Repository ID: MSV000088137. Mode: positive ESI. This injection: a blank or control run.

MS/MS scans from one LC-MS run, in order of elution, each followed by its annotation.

{"Id": 1, "RtSec": 490, "Z": "1+", "Pepmass": 136.0871, "ions": [[54.034, 63, "C3H4N+"], [55.030, 54, "C2H3N2+"], [55.042, 119], [56.050, 112, "C3H6N+"], [68.050, 99, "C4H6N+"], [69.045, 55, "C3H5N2+"], [81.045, 53, "C4H5N2+"], [93.045, 108, "C5H5N2+"], [94.053, 78, "C5H6N2+•"], [95.060, 431, "C5H7N2+"], [96.056, 157, "C4H6N3+"], [96.068, 358], [97.076, 70, "C5H9N2+"], [108.068, 50, "C6H8N2+•"], [109.076, 397, "C6H9N2+"], [111.055, 182], [134.071, 99], [136.087, 999, "C7H10N3+ precursor"]]}
Ion formula C7H10N3+; adduct and structure open. Estimated probability 0.94.

{"Id": 2, "RtSec": 492, "Z": "1+", "Pepmass": 163.0977, "ions": [[54.034, 424, "C3H4N+"], [59.061, 97, "C2H7N2+"], [80.037, 71], [81.045, 375, "C4H5N2+"], [82.053, 443], [83.060, 181, "C4H7N2+"], [95.060, 89, "C5H7N2+"], [97.076, 139, "C5H9N2+"], [107.060, 136, "C6H7N2+"], [121.064, 74], [122.071, 999, "C6H8N3+"], [123.075, 69], [123.079, 451, "C6H9N3+•"], [124.087, 193, "C6H10N3+"], [136.087, 438, "C7H10N3+"], [140.082, 107], [148.087, 182], [163.098, 802, "C8H11N4+ precursor"]]}
Ion formula C8H11N4+; adduct and structure open. Estimated probability 1.00.

{"Id": 3, "RtSec": 494, "Z": "1+", "Pepmass": 153.1135, "ions": [[59.061, 105, "C2H7N2+"], [68.050, 123, "C4H6N+"], [69.045, 91, "C3H5N2+"], [70.065, 228, "C4H8N+"], [71.061, 87, "C3H7N2+"], [72.081, 92, "C4H10N+"], [85.076, 205, "C4H9N2+"], [95.060, 305, "C5H7N2+"], [97.076, 96, "C5H9N2+"], [109.076, 186, "C6H9N2+"], [110.071, 364, "C5H8N3+"], [111.079, 163], [111.092, 327, "C6H11N2+"], [112.087, 999, "C5H10N3+"], [113.107, 85, "C6H13N2+"], [114.103, 96, "C5H12N3+"], [136.087, 445, "C7H10N3+"], [153.114, 653, "C7H13N4+ precursor"]]}
Ion formula C7H13N4+; adduct and structure open. Estimated probability 1.00.

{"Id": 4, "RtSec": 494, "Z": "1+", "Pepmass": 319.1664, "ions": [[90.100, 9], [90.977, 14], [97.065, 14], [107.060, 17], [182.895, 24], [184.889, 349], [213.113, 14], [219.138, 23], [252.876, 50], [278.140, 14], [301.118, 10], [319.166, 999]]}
No confident match or formula.

{"Id": 5, "RtSec": 496, "Z": "1+", "Pepmass": 177.1135, "ions": [[91.890, 91], [94.053, 133, "C5H6N2+•"], [95.060, 429, "C5H7N2+"], [96.056, 129, "C4H6N3+"], [97.076, 110, "C5H9N2+"], [109.076, 96, "C6H9N2+"], [110.071, 170, "C5H8N3+"], [118.086, 401], [120.056, 119, "C6H6N3+"], [122.071, 146, "C6H8N3+"], [134.072, 202, "C7H8N3+"], [135.067, 137, "C6H7N4+"], [135.079, 408, "C7H9N3+•"], [136.087, 585, "C7H10N3+"], [137.082, 999, "C6H9N4+"], [138.103, 92, "C7H12N3+"], [161.082, 395, "C8H9N4+"], [177.114, 676, "C9H13N4+ precursor"]]}
Tentative composition C9H13N4+. Estimated probability 0.63.

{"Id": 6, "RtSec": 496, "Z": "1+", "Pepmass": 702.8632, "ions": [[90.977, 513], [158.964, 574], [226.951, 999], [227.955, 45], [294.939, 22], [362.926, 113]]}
Unassigned.

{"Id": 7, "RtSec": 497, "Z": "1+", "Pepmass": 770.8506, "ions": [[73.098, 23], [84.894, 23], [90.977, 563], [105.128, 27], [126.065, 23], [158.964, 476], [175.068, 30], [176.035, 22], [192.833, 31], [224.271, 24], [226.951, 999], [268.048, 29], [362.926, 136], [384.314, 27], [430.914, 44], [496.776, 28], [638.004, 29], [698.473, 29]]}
Unknown.

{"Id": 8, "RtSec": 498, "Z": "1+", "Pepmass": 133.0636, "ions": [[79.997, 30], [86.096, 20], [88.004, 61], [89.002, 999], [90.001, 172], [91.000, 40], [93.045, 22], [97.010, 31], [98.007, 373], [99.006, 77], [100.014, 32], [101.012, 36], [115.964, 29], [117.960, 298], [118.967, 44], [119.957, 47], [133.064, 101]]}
No annotation.

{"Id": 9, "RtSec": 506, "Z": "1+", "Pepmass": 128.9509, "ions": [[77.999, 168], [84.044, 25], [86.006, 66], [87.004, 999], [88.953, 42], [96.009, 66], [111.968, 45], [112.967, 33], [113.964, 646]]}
Unassigned.

{"Id": 10, "RtSec": 558, "Z": "1+", "Pepmass": 136.0762, "ions": [[55.935, 294], [88.969, 118], [90.948, 75], [91.054, 999, "C7H7+"], [92.058, 62], [95.061, 51], [96.045, 53, "C5H6NO+"], [109.076, 69], [110.060, 102, "C6H8NO+"], [111.056, 78], [114.971, 71], [118.065, 80, "C8H8N+"], [120.024, 71], [120.045, 72, "C7H6NO+"], [121.028, 54], [128.951, 553], [136.076, 488, "C8H10NO+ precursor"]]}
Ion formula C8H10NO+; adduct and structure open. Estimated probability 0.91.

{"Id": 11, "RtSec": 564, "Z": "1+", "Pepmass": 132.1022, "ions": [[69.070, 42, "C5H9+"], [72.081, 33], [72.937, 178], [86.060, 31], [86.096, 999, "C5H12N+"], [87.100, 60], [88.022, 31], [90.948, 68], [97.008, 34], [99.003, 23], [106.992, 68], [113.964, 147], [122.020, 65], [125.003, 82], [132.102, 40, "C6H14NO2+ precursor"]]}
C6H14NO2+; most likely C6H13NO2 as [M+H]+. No structure assigned. Estimated probability 0.99.
Structure candidates for C6H13NO2 [M+H]+, most likely first: Leucine, CC(C)CC(N)C(=O)O (0.15) | Isoleucine, CCC(C)C(N)C(=O)O (0.12) | Norleucine, CCCCC(N)C(=O)O (0.05) | something else (0.68)

{"Id": 12, "RtSec": 576, "Z": "1+", "Pepmass": 132.1021, "ions": [[69.070, 30], [72.081, 32], [72.937, 171], [78.997, 22], [86.060, 23], [86.096, 999, "C5H12N+"], [87.044, 28], [87.100, 75], [88.022, 26], [90.903, 22], [90.948, 75], [97.008, 22], [99.003, 20], [106.992, 63], [113.964, 109], [122.019, 63], [125.003, 59], [132.102, 34, "C6H14NO2+ precursor"]]}
C6H14NO2+; most likely C6H13NO2 as [M+H]+. No structure assigned. Estimated probability 0.99.
Structure candidates for C6H13NO2 [M+H]+, most likely first: Leucine, CC(C)CC(N)C(=O)O (0.15) | Isoleucine, CCC(C)C(N)C(=O)O (0.12) | Norleucine, CCCCC(N)C(=O)O (0.05) | something else (0.68)

{"Id": 13, "RtSec": 586, "Z": "1+", "Pepmass": 132.1021, "ions": [[72.081, 30], [72.937, 173], [86.060, 37], [86.096, 999, "C5H12N+"], [87.100, 75], [88.022, 33], [90.903, 24], [90.948, 84], [97.008, 29], [99.003, 34], [106.992, 64], [113.964, 183], [122.019, 72], [125.003, 68], [132.102, 37, "C6H14NO2+ precursor"]]}
C6H14NO2+; most likely C6H13NO2 as [M+H]+. No structure assigned. Estimated probability 0.99.
Structure candidates for C6H13NO2 [M+H]+, most likely first: Leucine, CC(C)CC(N)C(=O)O (0.14) | Isoleucine, CCC(C)C(N)C(=O)O (0.12) | Norleucine, CCCCC(N)C(=O)O (0.05) | something else (0.69)

{"Id": 14, "RtSec": 597, "Z": "1+", "Pepmass": 132.1021, "ions": [[58.065, 23], [69.070, 24], [72.081, 31], [72.937, 275], [86.060, 33], [86.096, 999, "C5H12N+"], [87.100, 56], [90.903, 28], [90.948, 66], [97.008, 31], [99.003, 26], [106.992, 61], [113.964, 211], [122.019, 74], [125.002, 63], [132.102, 57, "C6H14NO2+ precursor"]]}
C6H14NO2+; most likely C6H13NO2 as [M+H]+. No structure assigned. Estimated probability 0.99.
Structure candidates for C6H13NO2 [M+H]+, most likely first: Leucine, CC(C)CC(N)C(=O)O (0.15) | Isoleucine, CCC(C)C(N)C(=O)O (0.12) | Norleucine, CCCCC(N)C(=O)O (0.05) | something else (0.68)

{"Id": 15, "RtSec": 599, "Z": "1+", "Pepmass": 122.0601, "ions": [[56.965, 168], [61.040, 150], [67.055, 29], [70.013, 340], [79.018, 999, "C5H3O+"], [79.054, 163, "C6H7+"], [80.945, 21], [88.023, 410], [95.049, 148, "C6H7O+"], [96.044, 85, "C5H6NO+"], [97.008, 20], [97.029, 23], [100.024, 80], [105.034, 234, "C7H5O+"], [105.070, 100], [116.966, 29], [122.060, 311, "C7H8NO+ precursor"]]}
Ion formula C7H8NO+; adduct and structure open. Estimated probability 1.00.
